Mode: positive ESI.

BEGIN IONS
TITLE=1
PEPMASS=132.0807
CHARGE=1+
132.0808 100 C9H10N+ precursor
130.0647 12
117.0572 83 C8H7N+•
115.0543 30 C9H7+ (NH3 lost)
105.0699 22 C8H9+ (HCN lost)
104.0490 2
91.0540 3 C7H7+ (C2H3N lost)
90.9031 11
79.0543 3
END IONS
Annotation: Ion formula C9H10N+; adduct and structure open. Likely class: Indoles and derivatives. Confidence 1.00.

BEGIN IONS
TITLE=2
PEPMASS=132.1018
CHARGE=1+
112.1060 2
105.0700 6
90.9035 4
86.0964 100 C5H12N+ (CH2O2 lost)
71.0488 6 C4H7O+ (C2H7NO lost)
69.8998 10
69.0701 24 C5H9+ (CH5NO2 lost)
END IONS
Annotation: Likely formula C6H13NO2 ([M+H]+, ion C6H14NO2+). Likely class: Carboxylic acids and derivatives. Confidence 0.99.
Possible structures for C6H13NO2 [M+H]+ (probability): 0.30 Leucine, CC(C)CC(N)C(=O)O; 0.09 Isoleucine, CCC(C)C(N)C(=O)O; 0.06 Norleucine, CCCCC(N)C(=O)O; 0.55 not listed

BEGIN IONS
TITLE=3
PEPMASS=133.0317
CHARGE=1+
133.0318 18 C5H9O2S+ precursor
105.0005 5 C3H5O2S+ (C2H4 lost)
91.0210 2
87.0264 100 C4H7S+ (CH2O2 lost)
85.0285 9 C4H5O2+ (CH4S lost)
85.0107 8 C4H5S+ (CH4O2 lost)
77.0058 7 C2H5OS+ (C3H4O lost)
75.0265 3
74.9900 6 C2H3OS+ (C3H6O lost)
72.0029 9
61.0109 89 C2H5S+ (C3H4O2 lost)
58.9953 17 C2H3S+ (C3H6O2 lost)
57.0338 4
53.0390 3
END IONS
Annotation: Likely formula C5H8O2S ([M+H]+, ion C5H9O2S+). Likely class: Lactones. Confidence 0.93.
Possible structures for C5H8O2S [M+H]+ (probability): 0.42 3-methylsulfanyloxolan-2-one, CSC1CCOC1=O; 0.58 not listed
